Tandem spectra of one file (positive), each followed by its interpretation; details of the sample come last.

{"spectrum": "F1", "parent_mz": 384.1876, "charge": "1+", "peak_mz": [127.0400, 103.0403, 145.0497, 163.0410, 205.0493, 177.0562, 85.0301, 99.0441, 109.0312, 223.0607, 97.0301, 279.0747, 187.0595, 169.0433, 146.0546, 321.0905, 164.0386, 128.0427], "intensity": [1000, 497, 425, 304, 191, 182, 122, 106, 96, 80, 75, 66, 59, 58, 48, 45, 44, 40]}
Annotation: Ion C15H30NO10+, likely [M+NH4]+ of C15H26O10; structure open. Likely class: Saccharolipids. Confidence 0.98. RT 2.5 min.
Possible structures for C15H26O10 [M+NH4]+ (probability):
- 0.17 CC(C)OC1OC(COC(=O)CC(C)(O)CC(=O)O)C(O)C(O)C1O
- 0.07 CC(C)OC1OC(CO)C(OC(=O)CC(C)(O)CC(=O)O)C(O)C1O
- 0.76 something else
Fragment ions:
- m/z 99.0441 C5H7O2+
- m/z 103.0403 C4H7O3+
- m/z 127.0400 C6H7O3+
- m/z 145.0497 C6H9O4+
- m/z 177.0562 C10H9O3+
- m/z 205.0493 C11H9O4+

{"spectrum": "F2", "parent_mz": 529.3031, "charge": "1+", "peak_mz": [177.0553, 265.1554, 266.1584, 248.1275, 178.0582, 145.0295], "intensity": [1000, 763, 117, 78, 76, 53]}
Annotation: Composition C28H41N4O6+; not identified further. Likely class: Cinnamic acids and derivatives. Confidence 0.99. RT 2.0 min.
Fragment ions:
- m/z 145.0295 C9H5O2+
- m/z 177.0553 C10H9O3+
- m/z 265.1554 C14H21N2O3+

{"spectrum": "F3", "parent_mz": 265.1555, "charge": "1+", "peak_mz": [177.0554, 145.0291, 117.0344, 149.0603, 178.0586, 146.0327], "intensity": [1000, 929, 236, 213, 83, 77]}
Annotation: Putatively Feruloylputrescine (C14H20N2O3, [M+H]+): COc1cc(C=CC(=O)NCCCCN)ccc1O. (Phenylpropanoids and polyketides > Cinnamic acids and derivatives). RT 2.1 min.
Fragment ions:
- m/z 117.0344 C8H5O+
- m/z 145.0291 C9H5O2+
- m/z 149.0603 C9H9O2+ (*C=Cc1ccc(O)c(OC)c1)
- m/z 177.0554 C10H9O3+ feruloyl acylium

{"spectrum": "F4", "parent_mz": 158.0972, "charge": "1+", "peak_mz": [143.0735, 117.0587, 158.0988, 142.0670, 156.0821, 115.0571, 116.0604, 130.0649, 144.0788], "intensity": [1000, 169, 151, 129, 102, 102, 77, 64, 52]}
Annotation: Composition C11H12N+; not identified further. Possibly formed in the source. Confidence 1.00. RT 1.8 min.
Fragment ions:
- m/z 117.0587 C8H7N+•
- m/z 130.0649 C9H8N+ (C2H4 lost)
- m/z 143.0735 C10H9N+•
- m/z 158.0988 C11H12N+ (precursor)

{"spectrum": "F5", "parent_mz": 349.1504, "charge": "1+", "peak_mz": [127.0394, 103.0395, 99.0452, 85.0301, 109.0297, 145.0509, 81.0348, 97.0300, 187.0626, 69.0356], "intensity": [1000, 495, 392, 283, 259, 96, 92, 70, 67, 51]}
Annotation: Composition C15H25O9+; not identified further. Confidence 1.00. RT 2.7 min.
Possible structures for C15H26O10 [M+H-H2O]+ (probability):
- 0.30 CC(C)OC1OC(COC(=O)CC(C)(O)CC(=O)O)C(O)C(O)C1O
- 0.07 CC(C)OC1OC(CO)C(OC(=O)CC(C)(O)CC(=O)O)C(O)C1O
- 0.63 something else
Fragment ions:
- m/z 81.0348 C5H5O+
- m/z 99.0452 C5H7O2+
- m/z 103.0395 C4H7O3+
- m/z 109.0297 C6H5O2+
- m/z 127.0394 C6H7O3+
- m/z 145.0509 C6H9O4+

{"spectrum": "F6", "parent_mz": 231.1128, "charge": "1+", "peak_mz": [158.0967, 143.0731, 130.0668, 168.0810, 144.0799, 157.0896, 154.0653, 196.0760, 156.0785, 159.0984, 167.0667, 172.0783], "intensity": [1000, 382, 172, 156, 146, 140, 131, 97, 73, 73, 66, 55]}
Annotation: [M+H]+, C13H14N2O2, CC1NC(C(=O)O)Cc2c1[nH]c1ccccc21, Tetrahydroharman-3-carboxylic acid [level 2]. (Alkaloids and derivatives > Harmala alkaloids). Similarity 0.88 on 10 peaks. RT 2.4 min.
Fragment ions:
- m/z 143.0731 C10H9N+•
- m/z 154.0653 C11H8N+ (C2H7NO2 lost)
- m/z 157.0896 C11H11N+•
- m/z 158.0967 C11H12N+ (C2H3NO2 lost)
- m/z 168.0810 C12H10N+ (CH5NO2 lost)
- m/z 196.0760 C13H10NO+ (H2O + NH3 lost)

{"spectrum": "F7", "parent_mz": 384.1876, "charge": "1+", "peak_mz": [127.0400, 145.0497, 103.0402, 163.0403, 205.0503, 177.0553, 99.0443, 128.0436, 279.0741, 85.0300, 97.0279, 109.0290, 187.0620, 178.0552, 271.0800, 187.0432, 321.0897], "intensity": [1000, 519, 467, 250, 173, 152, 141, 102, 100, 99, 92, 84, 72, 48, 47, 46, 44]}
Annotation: Ion C15H30NO10+, likely [M+NH4]+ of C15H26O10; structure open. Likely class: Saccharolipids. Confidence 0.98. RT 2.7 min.
Possible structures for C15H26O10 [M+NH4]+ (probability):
- 0.17 CC(C)OC1OC(COC(=O)CC(C)(O)CC(=O)O)C(O)C(O)C1O
- 0.07 CC(C)OC1OC(CO)C(OC(=O)CC(C)(O)CC(=O)O)C(O)C1O
- 0.76 something else
Fragment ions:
- m/z 97.0279 C5H5O2+
- m/z 99.0443 C5H7O2+
- m/z 103.0402 C4H7O3+
- m/z 109.0290 C6H5O2+
- m/z 127.0400 C6H7O3+
- m/z 145.0497 C6H9O4+
- m/z 163.0403 C9H7O3+
- m/z 177.0553 C10H9O3+
- m/z 187.0620 C8H11O5+
- m/z 205.0503 C11H9O4+

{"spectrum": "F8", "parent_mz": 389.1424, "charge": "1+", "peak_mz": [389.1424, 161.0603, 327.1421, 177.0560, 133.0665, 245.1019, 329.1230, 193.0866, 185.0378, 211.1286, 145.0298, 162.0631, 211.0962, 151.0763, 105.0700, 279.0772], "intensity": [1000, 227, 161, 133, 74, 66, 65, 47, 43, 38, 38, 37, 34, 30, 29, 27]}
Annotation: Ion C15H26NaO10+, likely [M+Na]+ of C15H26O10; structure open. Likely class: Saccharolipids. Another ion of the same compound would help confirm this. Confidence 0.92. RT 2.4 min.
Fragment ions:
- m/z 105.0700 C8H9+
- m/z 145.0298 C9H5O2+
- m/z 151.0763 C9H11O2+
- m/z 161.0603 C10H9O2+
- m/z 177.0560 C10H9O3+
- m/z 193.0866 C11H13O3+
- m/z 327.1421 C14H24NaO7+ (CH2O3 lost)
- m/z 329.1230 C13H22NaO8+ (C2H4O2 lost)
- m/z 389.1424 C15H26NaO10+ (precursor)

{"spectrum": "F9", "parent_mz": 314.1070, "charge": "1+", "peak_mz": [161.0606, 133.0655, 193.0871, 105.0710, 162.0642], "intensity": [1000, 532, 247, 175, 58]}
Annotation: Composition C14H20NO5S+; not identified further. Confidence 0.99. RT 3.0 min.
Fragment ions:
- m/z 105.0710 C8H9+
- m/z 133.0655 C9H9O+
- m/z 161.0606 C10H9O2+
- m/z 193.0871 C11H13O3+

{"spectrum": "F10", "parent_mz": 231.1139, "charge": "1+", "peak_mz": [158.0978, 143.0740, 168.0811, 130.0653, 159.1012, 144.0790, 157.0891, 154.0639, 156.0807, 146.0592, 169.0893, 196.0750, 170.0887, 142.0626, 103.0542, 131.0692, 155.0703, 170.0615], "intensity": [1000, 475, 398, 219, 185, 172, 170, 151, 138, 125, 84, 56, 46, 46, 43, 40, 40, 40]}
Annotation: Putatively Tetrahydroharman-3-carboxylic acid (C13H14N2O2, [M+H]+): CC1NC(C(=O)O)Cc2c1[nH]c1ccccc21 A positional isomer or stereoisomer could give the same spectrum. (Alkaloids and derivatives > Harmala alkaloids). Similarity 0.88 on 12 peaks. RT 2.4 min.
Fragment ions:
- m/z 130.0653 C9H8N+ indolylmethyl (quinolinium)
- m/z 143.0740 C10H9N+•
- m/z 156.0807 C11H10N+ (C2H5NO2 lost)
- m/z 157.0891 C11H11N+•
- m/z 158.0978 C11H12N+ (C2H3NO2 lost)
- m/z 168.0811 C12H10N+ (CH5NO2 lost)

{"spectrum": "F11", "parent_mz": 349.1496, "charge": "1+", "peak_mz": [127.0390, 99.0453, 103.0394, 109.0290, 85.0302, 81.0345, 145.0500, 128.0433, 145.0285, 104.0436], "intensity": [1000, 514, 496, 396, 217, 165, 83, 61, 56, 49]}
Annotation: Composition C15H25O9+; not identified further. Confidence 1.00. RT 2.5 min.
Possible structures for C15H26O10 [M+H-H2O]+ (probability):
- 0.30 CC(C)OC1OC(COC(=O)CC(C)(O)CC(=O)O)C(O)C(O)C1O
- 0.07 CC(C)OC1OC(CO)C(OC(=O)CC(C)(O)CC(=O)O)C(O)C1O
- 0.63 something else
Fragment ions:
- m/z 81.0345 C5H5O+
- m/z 99.0453 C5H7O2+
- m/z 103.0394 C4H7O3+
- m/z 109.0290 C6H5O2+
- m/z 127.0390 C6H7O3+
- m/z 145.0285 C9H5O2+
- m/z 145.0500 C6H9O4+

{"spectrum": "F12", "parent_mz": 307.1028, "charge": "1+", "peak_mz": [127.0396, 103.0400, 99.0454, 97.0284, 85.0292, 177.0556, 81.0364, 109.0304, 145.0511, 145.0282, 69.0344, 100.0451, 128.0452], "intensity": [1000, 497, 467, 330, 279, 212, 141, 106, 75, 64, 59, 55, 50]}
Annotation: Composition C12H19O9+; not identified further. Confidence 1.00. RT 2.1 min.
Possible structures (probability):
- 0.30 CC(O)(CC(=O)O)CC(=O)OCC1OC(O)C(O)C(O)C1O as [M+H-H2O]+
- 0.04 OCC1=CC(O)C(O)C(OC2C(CO)OC(O)C(O)C2O)O1 as [M+H-H2O]+
- 0.04 CC(=O)OCC1OC(OC2COC(=O)C2)C(O)C(O)C1O as [M+H]+ (in silico)
- 0.62 something else
Fragment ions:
- m/z 69.0344 C4H5O+
- m/z 85.0292 C4H5O2+
- m/z 97.0284 C5H5O2+
- m/z 99.0454 C5H7O2+
- m/z 103.0400 C4H7O3+
- m/z 127.0396 C6H7O3+
- m/z 145.0282 C9H5O2+
- m/z 145.0511 C6H9O4+
- m/z 177.0556 C10H9O3+

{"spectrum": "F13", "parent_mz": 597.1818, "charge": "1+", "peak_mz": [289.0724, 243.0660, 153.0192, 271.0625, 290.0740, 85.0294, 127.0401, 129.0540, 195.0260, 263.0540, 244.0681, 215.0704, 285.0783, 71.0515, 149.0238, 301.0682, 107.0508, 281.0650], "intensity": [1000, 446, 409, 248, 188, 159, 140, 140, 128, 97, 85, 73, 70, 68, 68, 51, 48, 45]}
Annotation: Ion C27H33O15+, likely [M+H]+ of C27H32O15; structure open. Likely class: Flavonoids. Confidence 0.99. RT 3.1 min.
Fragment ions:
- m/z 85.0294 C4H5O2+
- m/z 127.0401 C6H7O3+
- m/z 149.0238 C8H5O3+
- m/z 153.0192 C7H5O4+
- m/z 215.0704 C13H11O3+
- m/z 243.0660 C14H11O4+
- m/z 271.0625 C15H11O5+
- m/z 285.0783 C16H13O5+
- m/z 289.0724 C15H13O6+

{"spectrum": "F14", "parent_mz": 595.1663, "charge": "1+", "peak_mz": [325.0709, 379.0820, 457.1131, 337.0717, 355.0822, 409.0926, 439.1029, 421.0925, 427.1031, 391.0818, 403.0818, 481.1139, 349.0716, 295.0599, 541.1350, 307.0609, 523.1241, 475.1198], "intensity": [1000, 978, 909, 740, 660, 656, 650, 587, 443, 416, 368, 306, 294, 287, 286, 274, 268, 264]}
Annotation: C27H30O15, seen as [M+H]+. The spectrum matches Vicenin 2, O=c1cc(-c2ccc(O)cc2)oc2c(C3OC(CO)C(O)C(O)C3O)c(O)c(C3OC(CO)C(O)C(O)C3O)c(O)c12 (MSI level 2). Could also be 5,7-dihydroxy-3-(4-hydroxyphenyl)-6,8-bis[3,4,5-trihydroxy-6-(hydroxymethyl)oxan-2-yl]chromen-4-one (O=c1c(-c2ccc(O)cc2)coc2c(C3OC(CO)C(O)C(O)C3O)c(O)c(C3OC(CO)C(O)C(O)C3O)c(O)c12). Compound class: Flavonoids. RT 3.3 min.
Fragment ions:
- m/z 295.0599 C17H11O5+
- m/z 307.0609 C18H11O5+
- m/z 325.0709 C18H13O6+
- m/z 337.0717 C19H13O6+
- m/z 355.0822 C19H15O7+
- m/z 427.1031 C22H19O9+
- m/z 457.1131 C23H21O10+
- m/z 481.1139 C25H21O10+
- m/z 523.1241 C27H23O11+ (H8O4 lost)
- m/z 541.1350 C27H25O12+ (3 H2O lost)

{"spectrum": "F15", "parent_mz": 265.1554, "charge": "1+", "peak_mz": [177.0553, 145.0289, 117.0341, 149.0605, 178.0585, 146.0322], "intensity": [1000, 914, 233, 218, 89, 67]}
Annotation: Neutral formula C14H20N2O3 ([M+H]+); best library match Feruloylputrescine, SMILES COc1cc(C=CC(=O)NCCCCN)ccc1O. Regioisomers cannot be ruled out by MS2. Belongs to Cinnamic acids and derivatives. RT 2.0 min.
Fragment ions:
- m/z 117.0341 C8H5O+
- m/z 145.0289 C9H5O2+
- m/z 149.0605 C9H9O2+ (*C=Cc1ccc(O)c(OC)c1)
- m/z 177.0553 C10H9O3+ feruloyl acylium

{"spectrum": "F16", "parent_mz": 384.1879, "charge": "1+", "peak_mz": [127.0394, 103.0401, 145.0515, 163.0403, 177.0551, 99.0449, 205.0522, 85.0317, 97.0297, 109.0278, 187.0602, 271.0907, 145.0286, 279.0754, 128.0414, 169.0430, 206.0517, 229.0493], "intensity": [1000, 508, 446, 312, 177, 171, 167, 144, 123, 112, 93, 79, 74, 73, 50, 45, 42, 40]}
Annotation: Ion C15H30NO10+, likely [M+NH4]+ of C15H26O10; structure open. Likely class: Saccharolipids. Confidence 0.97. RT 2.4 min.
Possible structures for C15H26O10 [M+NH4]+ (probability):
- 0.17 CC(C)OC1OC(COC(=O)CC(C)(O)CC(=O)O)C(O)C(O)C1O
- 0.07 CC(C)OC1OC(CO)C(OC(=O)CC(C)(O)CC(=O)O)C(O)C1O
- 0.76 something else
Fragment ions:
- m/z 97.0297 C5H5O2+
- m/z 99.0449 C5H7O2+
- m/z 103.0401 C4H7O3+
- m/z 127.0394 C6H7O3+
- m/z 145.0286 C9H5O2+
- m/z 163.0403 C9H7O3+
- m/z 177.0551 C10H9O3+
- m/z 187.0602 C8H11O5+

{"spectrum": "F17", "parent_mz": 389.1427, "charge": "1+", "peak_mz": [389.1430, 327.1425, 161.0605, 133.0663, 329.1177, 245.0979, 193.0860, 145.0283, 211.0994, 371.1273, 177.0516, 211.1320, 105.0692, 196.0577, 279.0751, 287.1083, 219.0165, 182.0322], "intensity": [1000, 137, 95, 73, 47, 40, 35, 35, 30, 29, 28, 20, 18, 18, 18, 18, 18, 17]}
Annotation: Ion C15H26NaO10+, likely [M+Na]+ of C15H26O10; structure open. Likely class: Saccharolipids. Another ion of the same compound would help confirm this. Confidence 0.93. RT 2.5 min.
Fragment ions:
- m/z 133.0663 C9H9O+
- m/z 145.0283 C9H5O2+
- m/z 161.0605 C10H9O2+
- m/z 193.0860 C11H13O3+
- m/z 211.1320 C10H20NaO3+
- m/z 327.1425 C14H24NaO7+ (CH2O3 lost)
- m/z 389.1430 C15H26NaO10+ (precursor)

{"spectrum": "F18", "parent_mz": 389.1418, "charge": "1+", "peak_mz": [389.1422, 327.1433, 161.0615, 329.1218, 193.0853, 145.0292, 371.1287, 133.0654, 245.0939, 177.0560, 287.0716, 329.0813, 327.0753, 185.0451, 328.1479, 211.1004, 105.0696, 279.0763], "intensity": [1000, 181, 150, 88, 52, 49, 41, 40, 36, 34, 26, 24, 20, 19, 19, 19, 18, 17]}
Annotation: Ion C15H26NaO10+, likely [M+Na]+ of C15H26O10; structure open. Likely class: Saccharolipids. Another ion of the same compound would help confirm this. Confidence 0.92. RT 2.5 min.
Fragment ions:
- m/z 105.0696 C8H9+
- m/z 133.0654 C9H9O+
- m/z 145.0292 C9H5O2+
- m/z 177.0560 C10H9O3+
- m/z 185.0451 C8H9O5+
- m/z 193.0853 C9H14NaO3+
- m/z 327.1433 C14H24NaO7+ (CH2O3 lost)
- m/z 329.1218 C13H22NaO8+ (C2H4O2 lost)
- m/z 389.1422 C15H26NaO10+ (precursor)

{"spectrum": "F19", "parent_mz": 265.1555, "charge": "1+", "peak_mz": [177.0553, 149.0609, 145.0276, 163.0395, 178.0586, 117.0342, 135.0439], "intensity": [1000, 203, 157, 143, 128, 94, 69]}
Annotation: Formula C14H20N2O3, ion [M+H]+. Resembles Feruloylputrescine (COc1cc(C=CC(=O)NCCCCN)ccc1O) but not peak for peak; possibly an isomer. Belongs to Phenylpropanoids and polyketides / Cinnamic acids and derivatives. RT 2.6 min.
Fragment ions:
- m/z 117.0342 C8H5O+
- m/z 149.0609 C9H9O2+
- m/z 177.0553 C10H9O3+ (C4H12N2 lost)

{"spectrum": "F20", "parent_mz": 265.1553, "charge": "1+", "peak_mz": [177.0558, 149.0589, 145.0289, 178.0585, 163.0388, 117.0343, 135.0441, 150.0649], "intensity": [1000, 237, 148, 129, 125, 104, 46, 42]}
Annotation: Level 3: C14H20N2O3 | [M+H]+ | Feruloylputrescine or isomer | COc1cc(C=CC(=O)NCCCCN)ccc1O. Belongs to Phenylpropanoids and polyketides / Cinnamic acids and derivatives. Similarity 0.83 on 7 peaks. RT 2.6 min.
Fragment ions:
- m/z 117.0343 C8H5O+
- m/z 145.0289 C9H5O2+
- m/z 177.0558 C10H9O3+ (C4H12N2 lost)

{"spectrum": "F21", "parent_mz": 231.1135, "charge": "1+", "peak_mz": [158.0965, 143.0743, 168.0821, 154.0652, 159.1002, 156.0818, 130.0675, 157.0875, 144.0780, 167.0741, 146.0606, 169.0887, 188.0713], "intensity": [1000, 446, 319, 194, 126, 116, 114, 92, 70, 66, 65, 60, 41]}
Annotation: Putatively Tetrahydroharman-3-carboxylic acid (C13H14N2O2, [M+H]+): CC1NC(C(=O)O)Cc2c1[nH]c1ccccc21. Class: Alkaloids and derivatives > Harmala alkaloids. RT 2.5 min.
Fragment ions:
- m/z 143.0743 C10H9N+•
- m/z 146.0606 C9H8NO+ (C4H7NO lost)
- m/z 154.0652 C11H8N+ (C2H7NO2 lost)
- m/z 156.0818 C11H10N+ (C2H5NO2 lost)
- m/z 158.0965 C11H12N+ (C2H3NO2 lost)
- m/z 168.0821 C12H10N+ (CH5NO2 lost)
- m/z 188.0713 C11H10NO2+ (C2H5N lost)

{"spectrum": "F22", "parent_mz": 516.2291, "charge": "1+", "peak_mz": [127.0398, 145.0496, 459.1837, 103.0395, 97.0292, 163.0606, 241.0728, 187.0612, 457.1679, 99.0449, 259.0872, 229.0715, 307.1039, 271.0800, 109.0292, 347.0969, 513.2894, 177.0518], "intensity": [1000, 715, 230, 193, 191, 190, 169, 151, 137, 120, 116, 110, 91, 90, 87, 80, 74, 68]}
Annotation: Ion C20H38NO14+, likely [M+NH4]+ of C20H34O14; structure open. Likely class: Saccharolipids. Confidence 0.96. RT 3.2 min.
Fragment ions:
- m/z 97.0292 C5H5O2+
- m/z 99.0449 C5H7O2+
- m/z 103.0395 C4H7O3+
- m/z 109.0292 C6H5O2+
- m/z 127.0398 C6H7O3+
- m/z 145.0496 C6H9O4+
- m/z 163.0606 C6H11O5+
- m/z 187.0612 C8H11O5+
- m/z 229.0715 C10H13O6+
- m/z 241.0728 C11H13O6+
- m/z 307.1039 C12H19O9+

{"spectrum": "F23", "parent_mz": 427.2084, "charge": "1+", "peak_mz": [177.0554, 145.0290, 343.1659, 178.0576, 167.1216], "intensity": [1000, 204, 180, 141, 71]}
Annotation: Ion C20H31N2O8+, likely [M+H]+ of C20H30N2O8; structure open. Likely class: Cinnamic acids and derivatives. Confidence 0.95. RT 1.9 min.
Possible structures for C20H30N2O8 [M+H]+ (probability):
- 0.21 COc1cc(C=CC(=O)NCCCCNCC(=O)C(O)C(O)C(O)CO)ccc1O (in silico)
- 0.79 something else
Fragment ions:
- m/z 145.0290 C9H5O2+
- m/z 177.0554 C10H9O3+
- m/z 343.1659 C19H23N2O4+ (CH8O4 lost)

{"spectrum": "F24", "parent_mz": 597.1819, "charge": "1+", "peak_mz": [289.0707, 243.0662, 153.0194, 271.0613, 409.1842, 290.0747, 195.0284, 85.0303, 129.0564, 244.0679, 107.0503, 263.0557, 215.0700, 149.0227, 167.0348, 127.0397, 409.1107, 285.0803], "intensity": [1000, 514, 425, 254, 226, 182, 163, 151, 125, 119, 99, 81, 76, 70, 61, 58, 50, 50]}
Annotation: Ion C27H33O15+, likely [M+H]+ of C27H32O15; structure open. Likely class: Flavonoids. Confidence 0.98. RT 3.1 min.
Fragment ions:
- m/z 107.0503 C7H7O+
- m/z 127.0397 C6H7O3+
- m/z 153.0194 C7H5O4+
- m/z 167.0348 C8H7O4+
- m/z 215.0700 C13H11O3+
- m/z 243.0662 C14H11O4+
- m/z 263.0557 C13H11O6+
- m/z 271.0613 C15H11O5+
- m/z 289.0707 C15H13O6+

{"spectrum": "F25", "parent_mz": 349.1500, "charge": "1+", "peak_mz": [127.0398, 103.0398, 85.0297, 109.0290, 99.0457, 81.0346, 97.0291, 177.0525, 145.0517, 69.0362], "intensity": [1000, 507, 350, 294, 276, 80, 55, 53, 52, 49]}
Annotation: Composition C15H25O9+; not identified further. Confidence 1.00. RT 2.5 min.
Possible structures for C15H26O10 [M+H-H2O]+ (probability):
- 0.30 CC(C)OC1OC(COC(=O)CC(C)(O)CC(=O)O)C(O)C(O)C1O
- 0.07 CC(C)OC1OC(CO)C(OC(=O)CC(C)(O)CC(=O)O)C(O)C1O
- 0.63 something else
Fragment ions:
- m/z 81.0346 C5H5O+
- m/z 85.0297 C4H5O2+
- m/z 97.0291 C5H5O2+
- m/z 103.0398 C4H7O3+
- m/z 109.0290 C6H5O2+
- m/z 127.0398 C6H7O3+

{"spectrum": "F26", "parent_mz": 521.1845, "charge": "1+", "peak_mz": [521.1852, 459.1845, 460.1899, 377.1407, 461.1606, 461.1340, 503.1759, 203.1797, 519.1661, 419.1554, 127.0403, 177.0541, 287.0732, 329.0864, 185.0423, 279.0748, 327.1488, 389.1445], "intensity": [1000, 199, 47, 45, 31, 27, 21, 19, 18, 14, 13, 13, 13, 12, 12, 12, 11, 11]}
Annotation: Ion C20H34NaO14+, likely [M+Na]+ of C20H34O14; structure open. Likely class: Saccharolipids. Another ion of the same compound would help confirm this. Confidence 0.91. RT 3.2 min.
Fragment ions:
- m/z 127.0403 C6H7O3+
- m/z 185.0423 C6H10NaO5+
- m/z 203.1797 C15H23+
- m/z 329.0864 C12H18NaO9+
- m/z 389.1445 C15H26NaO10+
- m/z 459.1845 C19H32NaO11+ (CH2O3 lost)
- m/z 503.1759 C20H32NaO13+ (H2O lost)
- m/z 521.1852 C20H34NaO14+ (precursor)

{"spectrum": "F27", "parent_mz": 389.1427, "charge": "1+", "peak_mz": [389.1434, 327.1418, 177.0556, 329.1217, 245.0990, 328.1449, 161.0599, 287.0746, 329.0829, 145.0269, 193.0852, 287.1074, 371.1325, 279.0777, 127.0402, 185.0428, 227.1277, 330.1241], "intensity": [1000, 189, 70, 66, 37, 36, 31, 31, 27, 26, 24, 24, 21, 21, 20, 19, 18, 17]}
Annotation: Ion C15H26NaO10+, likely [M+Na]+ of C15H26O10; structure open. Confidence 0.94. RT 2.8 min.
Possible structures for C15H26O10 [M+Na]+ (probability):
- 0.21 CC(C)OC1OC(COC(=O)CC(C)(O)CC(=O)O)C(O)C(O)C1O
- 0.05 CC(C)OC1OC(CO)C(OC(=O)CC(C)(O)CC(=O)O)C(O)C1O
- 0.74 something else
Fragment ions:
- m/z 127.0402 C6H7O3+
- m/z 161.0599 C10H9O2+
- m/z 177.0556 C10H9O3+
- m/z 185.0428 C6H10NaO5+
- m/z 193.0852 C9H14NaO3+
- m/z 287.0746 C10H16NaO8+
- m/z 327.1418 C14H24NaO7+ (CH2O3 lost)
- m/z 329.1217 C13H22NaO8+ (C2H4O2 lost)
- m/z 371.1325 C15H24NaO9+ (H2O lost)
- m/z 389.1434 C15H26NaO10+ (precursor)

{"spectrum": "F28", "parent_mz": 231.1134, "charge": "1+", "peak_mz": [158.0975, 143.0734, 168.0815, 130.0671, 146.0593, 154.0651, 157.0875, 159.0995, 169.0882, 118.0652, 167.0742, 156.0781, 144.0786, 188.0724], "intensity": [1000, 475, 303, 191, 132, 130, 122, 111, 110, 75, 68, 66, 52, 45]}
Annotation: [M+H]+ of Tetrahydroharman-3-carboxylic acid (C13H14N2O2); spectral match. CC1NC(C(=O)O)Cc2c1[nH]c1ccccc21. (Alkaloids and derivatives / Harmala alkaloids). RT 2.5 min.
Fragment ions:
- m/z 118.0652 C8H8N+
- m/z 143.0734 C10H9N+•
- m/z 154.0651 C11H8N+ (C2H7NO2 lost)
- m/z 158.0975 C11H12N+ (C2H3NO2 lost)
- m/z 168.0815 C12H10N+ (CH5NO2 lost)
- m/z 188.0724 C11H10NO2+ (C2H5N lost)

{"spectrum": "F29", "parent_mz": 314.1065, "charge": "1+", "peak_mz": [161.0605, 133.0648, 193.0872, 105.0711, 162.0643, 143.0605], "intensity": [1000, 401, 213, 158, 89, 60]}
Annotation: Composition C14H20NO5S+; not identified further. Confidence 0.99. RT 3.1 min.
Fragment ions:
- m/z 105.0711 C8H9+
- m/z 133.0648 C9H9O+
- m/z 161.0605 C10H9O2+
- m/z 193.0872 C11H13O3+

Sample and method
Source given for the study: food metagenome
MS platform: maXis
Study design: Untargeted LC-MS/MS metabolomics of non-fermented liquid foods and beverages such as sauces, juices, milks and sodas, from the Global FoodOmics project. Samples are ethanol extracts of diverse food items, with blanks and a standard mix as controls.
This injection: material: Fruit_juice_NFS; extract: ethanol; method: C18 RP-UHPLC, positive mode, maXis Impact
Study: GFOP - Food - Plate8 normalLQ
Accession: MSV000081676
